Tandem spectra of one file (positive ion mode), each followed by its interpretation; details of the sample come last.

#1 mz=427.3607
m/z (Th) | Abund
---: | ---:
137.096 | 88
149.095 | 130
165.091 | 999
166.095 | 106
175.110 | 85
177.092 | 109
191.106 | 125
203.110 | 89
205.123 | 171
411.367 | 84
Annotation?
Composition C29H47O2+; not identified further. Likely class: Prenol lipids. Confidence 0.94. RT 523 s.
Structure candidates for C29H46O2 [M+H]+, most likely first: CC(C)=CCCC(C)=CCCC(C)CCCC1(C)CCc2c(C)c(O)c(C)c(C)c2O1 0.48; none of these 0.52
Peaks: 137.096 C9H13O+; 149.095 C10H13O+; 165.091 C10H13O2+; 175.110 C12H15O+; 177.092 C11H13O2+; 191.106 C12H15O2+; 205.123 C13H17O2+

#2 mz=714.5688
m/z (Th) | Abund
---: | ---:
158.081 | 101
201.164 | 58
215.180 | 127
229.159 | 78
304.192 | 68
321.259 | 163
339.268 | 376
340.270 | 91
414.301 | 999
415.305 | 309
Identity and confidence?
Likely formula C44H75NO6 ([M+H]+, ion C44H76NO6+). Likely class: Steroids and steroid derivatives. Confidence 0.93. RT 659 s.
Structure candidates for C44H75NO6 [M+H]+, most likely first: CCCCCCCCC=CCCCCCCCC(=O)OC1CCC2(C)C(CCC3C2CC(O)C2(C)C(C(C)CCC(=O)NCC(=O)O)CCC32)C1 (in silico) 0.14; none of these 0.86
Peaks: 158.081 C7H12NO3+; 201.164 C15H21+; 215.180 C16H23+; 229.159 C16H21O+; 304.192 C18H26NO3+; 321.259 C24H33+; 339.268 C24H35O+; 414.301 C26H40NO3+

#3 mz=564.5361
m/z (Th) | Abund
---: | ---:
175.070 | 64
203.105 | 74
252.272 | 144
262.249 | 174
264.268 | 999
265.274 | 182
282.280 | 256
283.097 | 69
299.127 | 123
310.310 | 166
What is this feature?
Level 3: Cer 18:1;O2/18:1 | C36H69NO3 | [M+H]+. RT 682 s.
Peaks: 264.268 C18H34N+; 282.280 C18H36NO+; 310.310 C20H40NO+

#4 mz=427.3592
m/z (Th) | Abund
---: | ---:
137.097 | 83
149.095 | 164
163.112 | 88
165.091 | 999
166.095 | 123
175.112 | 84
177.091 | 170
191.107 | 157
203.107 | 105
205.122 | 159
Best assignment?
Composition C29H47O2+; not identified further. Likely class: Prenol lipids. Confidence 0.94. RT 524 s.
Structure candidates for C29H46O2 [M+H]+, most likely first: CC(C)=CCCC(C)=CCCC(C)CCCC1(C)CCc2c(C)c(O)c(C)c(C)c2O1 0.48; none of these 0.52
Peaks: 137.097 C9H13O+; 149.095 C10H13O+; 163.112 C11H15O+; 165.091 C10H13O2+; 175.112 C12H15O+; 177.091 C11H13O2+; 191.107 C12H15O2+; 203.107 C13H15O2+; 205.122 C13H17O2+

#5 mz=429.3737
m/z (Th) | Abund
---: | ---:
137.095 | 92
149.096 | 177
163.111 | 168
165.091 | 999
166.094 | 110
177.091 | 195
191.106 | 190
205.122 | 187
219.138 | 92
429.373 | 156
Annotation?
Composition C29H49O2+; not identified further. Likely class: Prenol lipids. Confidence 0.99. RT 630 s.
Peaks: 137.095 C9H13O+; 149.096 C10H13O+; 163.111 C11H15O+; 165.091 C10H13O2+; 177.091 C11H13O2+; 191.106 C12H15O2+; 205.122 C13H17O2+; 219.138 C14H19O2+; 429.373 precursor

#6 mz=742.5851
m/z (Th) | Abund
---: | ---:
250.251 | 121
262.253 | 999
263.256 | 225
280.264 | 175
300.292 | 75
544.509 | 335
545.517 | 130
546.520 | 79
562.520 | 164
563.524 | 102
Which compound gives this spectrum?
Likely formula C42H79NO9 ([M+H]+, ion C42H80NO9+). Confidence 0.99. RT 625 s.
Peaks: 250.251 C17H32N+; 262.253 C18H32N+; 280.264 C18H34NO+; 300.292 C18H38NO2+; 544.509 C36H66NO2+; 562.520 C36H68NO3+; 563.524 C40H67O+

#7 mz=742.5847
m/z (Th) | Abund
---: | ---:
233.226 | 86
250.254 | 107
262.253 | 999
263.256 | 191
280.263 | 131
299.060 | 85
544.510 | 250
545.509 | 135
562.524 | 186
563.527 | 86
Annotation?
Likely formula C42H79NO9 ([M+H]+, ion C42H80NO9+). Likely class: Sphingolipids. Confidence 0.99. RT 630 s.
Peaks: 233.226 C17H29+; 250.254 C17H32N+; 262.253 C18H32N+; 280.263 C18H34NO+; 544.510 C36H66NO2+; 545.509 C40H65+; 562.524 C36H68NO3+

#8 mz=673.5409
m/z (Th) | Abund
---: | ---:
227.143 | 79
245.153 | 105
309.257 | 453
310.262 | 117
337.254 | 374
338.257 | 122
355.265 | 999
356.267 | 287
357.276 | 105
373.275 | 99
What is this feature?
Likely formula C42H72O6 ([M+H]+, ion C42H73O6+). Likely class: Steroids and steroid derivatives. Confidence 0.95. RT 597 s.
Structure candidates for C42H72O6 [M+H]+, most likely first: CCCCCCC(O)CCCCCCCCCCC(=O)OC1CCC2(C)C(CCC3C2CC(=O)C2(C)C(C(C)CCC(=O)O)CCC32)C1 (in silico) 0.09; CCCCCCCCC=CCCCCCCCC(=O)OC1CCC2(C)C(C1)CC(O)C1C2CC(O)C2(C)C(C(C)CCC(=O)O)CCC12 0.07; none of these 0.84
Peaks: 227.143 C16H19O+; 245.153 C16H21O2+; 309.257 C23H33+; 337.254 C24H33O+; 355.265 C24H35O2+; 357.276 C24H37O2+; 373.275 C24H37O3+

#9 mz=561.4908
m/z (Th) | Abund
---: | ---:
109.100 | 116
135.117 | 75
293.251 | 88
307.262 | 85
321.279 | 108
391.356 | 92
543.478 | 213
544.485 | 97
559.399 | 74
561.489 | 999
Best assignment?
Ion formula probably C36H65O4+. Confidence 0.80. RT 515 s.
Peaks: 109.100 C8H13+; 135.117 C10H15+; 307.262 C20H35O2+; 321.279 C21H37O2+; 391.356 C26H47O2+; 543.478 C36H63O3+; 561.489 precursor

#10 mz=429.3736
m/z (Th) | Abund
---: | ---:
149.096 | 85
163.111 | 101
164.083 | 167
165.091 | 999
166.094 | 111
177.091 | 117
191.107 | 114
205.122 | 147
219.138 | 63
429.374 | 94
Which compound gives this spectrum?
Composition C29H49O2+; not identified further. Likely class: Prenol lipids. Confidence 0.96. RT 662 s.
Peaks: 149.096 C10H13O+; 163.111 C11H15O+; 165.091 C10H13O2+; 177.091 C11H13O2+; 191.107 C12H15O2+; 205.122 C13H17O2+; 219.138 C14H19O2+; 429.374 precursor

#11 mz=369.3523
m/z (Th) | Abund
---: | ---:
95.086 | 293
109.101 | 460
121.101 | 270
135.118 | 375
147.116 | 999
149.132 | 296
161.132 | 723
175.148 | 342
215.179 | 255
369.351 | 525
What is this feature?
Composition C27H45+; not identified further. Likely class: Steroids and steroid derivatives. Confidence 1.00. RT 655 s.
Peaks: 95.086 C7H11+; 109.101 C8H13+; 121.101 C9H13+; 135.118 C10H15+; 147.116 C11H15+; 149.132 C11H17+; 161.132 C12H17+; 175.148 C13H19+; 215.179 C16H23+; 369.351 precursor

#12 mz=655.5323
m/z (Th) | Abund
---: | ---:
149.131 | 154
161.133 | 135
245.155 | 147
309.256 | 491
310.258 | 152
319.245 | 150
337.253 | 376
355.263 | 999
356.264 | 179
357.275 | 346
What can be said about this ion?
Likely formula C42H70O5 ([M+H]+, ion C42H71O5+). Confidence 0.94. RT 665 s.
Structure candidates for C42H70O5 [M+H]+, most likely first: 12-keto lithocholic acid-oleic acid, CCCCCCCCC=CCCCCCCCC(=O)OC1CCC2(C)C(CCC3C2CC(=O)C2(C)C(C(C)CCC(=O)O)CCC32)C1 (in silico) 0.19; none of these 0.81
Peaks: 161.133 C12H17+; 245.155 C16H21O2+; 309.256 C23H33+; 319.245 C24H31+; 337.253 C24H33O+; 355.263 C24H35O2+

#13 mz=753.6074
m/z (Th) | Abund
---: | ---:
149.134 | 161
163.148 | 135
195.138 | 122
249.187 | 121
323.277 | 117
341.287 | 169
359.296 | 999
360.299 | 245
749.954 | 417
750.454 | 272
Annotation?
Composition C48H81O6+; not identified further. Likely class: Steroids and steroid derivatives. Confidence 1.00. RT 446 s.
Peaks: 149.134 C11H17+; 163.148 C12H19+; 195.138 C12H19O2+; 249.187 C16H25O2+; 359.296 C24H39O2+

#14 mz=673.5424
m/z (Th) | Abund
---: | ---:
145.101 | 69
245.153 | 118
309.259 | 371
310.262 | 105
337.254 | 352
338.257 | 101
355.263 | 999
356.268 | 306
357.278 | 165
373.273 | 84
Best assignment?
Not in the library, but it fragments like *OC1CCC2(C)C(C1)CC(O)C1C2CC(O)C2(C)C(C(C)CCC(=O)O)CCC12 with * = one 12:1 acyl chain offset by +84.0939 = +C6H12. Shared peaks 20, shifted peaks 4. Ion C42H73O6+, neutral C42H72O6. The formula is firmer than the structure. RT 602 s.
Peaks: 145.101 C11H13+; 245.153 C16H21O2+; 309.259 C23H33+; 337.254 C24H33O+; 355.263 C24H35O2+; 357.278 C24H37O2+; 373.273 C24H37O3+

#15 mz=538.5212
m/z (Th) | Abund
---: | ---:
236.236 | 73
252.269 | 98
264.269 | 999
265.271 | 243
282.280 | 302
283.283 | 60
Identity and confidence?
[M+H]+ of Cer 18:1;O2/16:0, C34H67NO3 (rule-based lipid annotation). RT 679 s.
Peaks: 236.236 C16H30N+; 252.269 C17H34N+; 264.269 C18H34N+; 282.280 C18H36NO+

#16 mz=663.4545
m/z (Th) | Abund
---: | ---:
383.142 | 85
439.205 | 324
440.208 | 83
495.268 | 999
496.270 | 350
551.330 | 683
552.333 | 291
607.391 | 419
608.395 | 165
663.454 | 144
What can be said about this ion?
Putatively Tris(2,4-di-tert-butylphenyl)phosphate (C42H63O4P, [M+H]+): CC(C)(C)c1ccc(OP(=O)(Oc2ccc(C(C)(C)C)cc2C(C)(C)C)Oc2ccc(C(C)(C)C)cc2C(C)(C)C)c(C(C)(C)C)c1. RT 702 s.
Peaks: 383.142 C22H24O4P+; 439.205 C26H32O4P+; 495.268 C30H40O4P+; 551.330 C34H48O4P+; 607.391 C38H56O4P+; 663.454 precursor

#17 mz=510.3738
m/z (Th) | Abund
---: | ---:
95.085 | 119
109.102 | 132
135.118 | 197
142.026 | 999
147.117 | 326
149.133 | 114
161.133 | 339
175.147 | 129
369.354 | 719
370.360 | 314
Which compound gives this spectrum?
C29H52NO4P, [M+H]+: CC12CCC3C(CC=C4CC(OP(=O)(O)OCCN)CCC43C)C1CCC2C(C)CCCC(C)C or an isomer (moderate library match). RT 510 s.
Peaks: 95.085 C7H11+; 109.102 C8H13+; 135.118 C10H15+; 142.026 C2H9NO4P+; 147.117 C11H15+; 149.133 C11H17+; 161.133 C12H17+; 175.147 C13H19+; 369.354 C27H45+

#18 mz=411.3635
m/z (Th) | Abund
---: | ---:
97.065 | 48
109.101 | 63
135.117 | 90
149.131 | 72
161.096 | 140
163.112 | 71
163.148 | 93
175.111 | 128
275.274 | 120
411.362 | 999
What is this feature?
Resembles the [M+H]+ spectrum of a known compound (CC(C)CCCC(C)C1CCC2C3=CC=C4CC(=O)CCC4(C)C3CCC21C, m/z 383.3308); the precursor differs by +C2H4. (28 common, 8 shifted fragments) That gives C29H46O ([M+H]+). Treat the relationship as a lead only. RT 659 s.
Peaks: 97.065 C6H9O+; 109.101 C8H13+; 135.117 C10H15+; 149.131 C11H17+; 161.096 C11H13O+; 163.112 C11H15O+; 163.148 C12H19+; 175.111 C12H15O+; 275.274 C20H35+; 411.362 precursor

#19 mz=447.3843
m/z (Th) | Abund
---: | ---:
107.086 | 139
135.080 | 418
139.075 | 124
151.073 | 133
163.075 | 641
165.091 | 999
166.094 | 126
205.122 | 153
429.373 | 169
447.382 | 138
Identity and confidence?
Composition C29H51O3+; not identified further. Likely class: Prenol lipids. Confidence 1.00. RT 655 s.
Peaks: 107.086 C8H11+; 135.080 C9H11O+; 139.075 C8H11O2+; 163.075 C10H11O2+; 165.091 C10H13O2+; 205.122 C13H17O2+; 429.373 C29H49O2+; 447.382 precursor

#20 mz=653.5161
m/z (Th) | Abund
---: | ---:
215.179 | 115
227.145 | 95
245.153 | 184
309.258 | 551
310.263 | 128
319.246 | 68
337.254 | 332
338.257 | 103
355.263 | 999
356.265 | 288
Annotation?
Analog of *OC1CCC2(C)C(C1)CC(O)C1C2CC(O)C2(C)C(C(C)CCC(=O)O)CCC12 with * = one 18:2 acyl chain; mass difference -18.0106, -H2O. (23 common, 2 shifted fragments) Ion formula C42H69O5+. The scaffold is a hypothesis. RT 638 s.
Peaks: 215.179 C16H23+; 227.145 C16H19O+; 245.153 C16H21O2+; 319.246 C17H35O5+; 337.254 C24H33O+; 355.263 C24H35O2+

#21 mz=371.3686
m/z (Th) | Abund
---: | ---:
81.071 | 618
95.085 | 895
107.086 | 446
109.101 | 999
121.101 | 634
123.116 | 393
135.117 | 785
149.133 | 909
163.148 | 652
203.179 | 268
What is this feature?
Composition C27H47+; not identified further. Likely class: Steroids and steroid derivatives. Confidence 1.00. RT 671 s.
Peaks: 81.071 C6H9+; 95.085 C7H11+; 107.086 C8H11+; 109.101 C8H13+; 121.101 C9H13+; 123.116 C9H15+; 135.117 C10H15+; 149.133 C11H17+; 163.148 C12H19+; 203.179 C15H23+

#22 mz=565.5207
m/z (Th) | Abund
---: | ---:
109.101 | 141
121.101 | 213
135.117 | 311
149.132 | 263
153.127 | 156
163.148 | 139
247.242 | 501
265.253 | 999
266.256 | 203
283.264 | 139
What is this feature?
Composition C36H69O4+; not identified further. Likely class: Fatty Acyls. Confidence 1.00. RT 540 s.
Peaks: 109.101 C8H13+; 121.101 C9H13+; 135.117 C10H15+; 149.132 C11H17+; 153.127 C10H17O+; 163.148 C12H19+; 247.242 C18H31+; 265.253 C18H33O+; 283.264 C18H35O2+

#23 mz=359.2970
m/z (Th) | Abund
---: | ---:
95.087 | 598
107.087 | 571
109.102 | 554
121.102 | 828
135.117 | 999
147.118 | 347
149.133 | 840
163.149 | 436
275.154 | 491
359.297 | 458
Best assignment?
Composition C24H39O2+; not identified further. Confidence 1.00. RT 445 s.
Peaks: 95.087 C7H11+; 107.087 C8H11+; 109.102 C8H13+; 121.102 C9H13+; 135.117 C10H15+; 147.118 C11H15+; 149.133 C11H17+; 163.149 C12H19+; 359.297 precursor

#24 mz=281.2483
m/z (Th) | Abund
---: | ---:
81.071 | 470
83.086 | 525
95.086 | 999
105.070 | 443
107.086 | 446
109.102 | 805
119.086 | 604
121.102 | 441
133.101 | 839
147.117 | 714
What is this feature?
Composition C18H33O2+; not identified further. Likely class: Fatty Acyls. Confidence 1.00. RT 513 s.
Peaks: 81.071 C6H9+; 83.086 C6H11+; 95.086 C7H11+; 105.070 C8H9+; 107.086 C8H11+; 109.102 C8H13+; 119.086 C9H11+; 121.102 C9H13+; 133.101 C10H13+; 147.117 C11H15+

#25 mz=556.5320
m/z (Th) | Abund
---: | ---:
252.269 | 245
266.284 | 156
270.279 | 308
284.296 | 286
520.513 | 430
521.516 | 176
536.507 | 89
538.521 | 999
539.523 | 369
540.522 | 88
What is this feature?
Likely formula C34H69NO4 ([M+H]+, ion C34H70NO4+). Likely class: Sphingolipids. Confidence 0.97. RT 642 s.
Peaks: 252.269 C17H34N+; 266.284 C18H36N+; 270.279 C17H36NO+; 284.296 C18H38NO+; 520.513 C34H66NO2+; 538.521 C34H68NO3+

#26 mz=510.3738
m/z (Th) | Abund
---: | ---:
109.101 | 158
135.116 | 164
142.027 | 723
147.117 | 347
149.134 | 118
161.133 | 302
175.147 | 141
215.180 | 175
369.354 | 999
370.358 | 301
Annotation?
Level 2: C29H52NO4P | [M+H]+ | CC(C)CCCC(C)C1CCC2C3CC=C4CC(OP(=O)(O)OCCN)CCC4(C)C3CCC12C Stereochemistry is not determined. RT 496 s.
Peaks: 109.101 C8H13+; 135.116 C10H15+; 142.027 C2H9NO4P+; 147.117 C11H15+; 149.134 C11H17+; 161.133 C12H17+; 215.180 C16H23+; 369.354 C27H45+

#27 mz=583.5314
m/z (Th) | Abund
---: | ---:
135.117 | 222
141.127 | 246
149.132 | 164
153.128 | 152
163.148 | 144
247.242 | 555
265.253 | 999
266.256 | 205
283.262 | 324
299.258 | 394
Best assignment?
Likely formula C36H70O5 ([M+H]+, ion C36H71O5+). Confidence 0.94. RT 656 s.
Structure candidates for C36H70O5 [M+H]+, most likely first: 12-(12-hydroxyoctadecanoyloxy)octadecanoic acid, CCCCCCC(O)CCCCCCCCCCC(=O)OC(CCCCCC)CCCCCCCCCCC(=O)O 0.07; 12-(7-hydroxyoctadecanoyloxy)octadecanoic acid, CCCCCCCCCCCC(O)CCCCCC(=O)OC(CCCCCC)CCCCCCCCCCC(=O)O 0.05; 18-(18-hydroxyoctadecanoyloxy)octadecanoic acid, O=C(O)CCCCCCCCCCCCCCCCCOC(=O)CCCCCCCCCCCCCCCCCO 0.03; none of these 0.85
Peaks: 135.117 C10H15+; 141.127 C9H17O+; 149.132 C11H17+; 153.128 C10H17O+; 163.148 C12H19+; 247.242 C18H31+; 265.253 C18H33O+; 283.262 C18H35O2+; 299.258 C18H35O3+

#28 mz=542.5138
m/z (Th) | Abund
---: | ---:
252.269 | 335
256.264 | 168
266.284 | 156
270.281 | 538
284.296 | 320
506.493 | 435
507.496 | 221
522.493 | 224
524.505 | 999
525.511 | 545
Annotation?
Likely formula C33H67NO4 ([M+H]+, ion C33H68NO4+). Confidence 0.94. RT 629 s.
Peaks: 252.269 C17H34N+; 256.264 C16H34NO+; 266.284 C18H36N+; 270.281 C17H36NO+; 284.296 C18H38NO+; 506.493 C33H64NO2+; 524.505 C33H66NO3+

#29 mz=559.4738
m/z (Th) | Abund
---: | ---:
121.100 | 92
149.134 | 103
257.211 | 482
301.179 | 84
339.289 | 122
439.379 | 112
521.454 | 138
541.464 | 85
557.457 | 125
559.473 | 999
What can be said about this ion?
Ion formula probably C36H63O4+. Confidence 0.81. RT 618 s.
Peaks: 121.100 C9H13+; 149.134 C11H17+; 257.211 C15H29O3+; 301.179 C19H25O3+; 339.289 C21H39O3+; 439.379 C27H51O4+; 521.454 C33H61O4+; 541.464 C36H61O3+; 559.473 precursor

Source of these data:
Species: Homo sapiens
Instrument: maXis
Preparation in this study: Standard methanol extraction of feces; C18 reversed-phase UHPLC; Bruker maXis Impact Q-TOF, positive mode LC-MS/MS.
Study design: Untargeted LC-MS/MS metabolomics of human fecal samples extracted with methanol.
Run details: method: C18 RP-UHPLC, positive mode, maXis Impact; material: feces; extract: methanol
Dataset: DDW fecal samples
Tags: human, fecal
Accession: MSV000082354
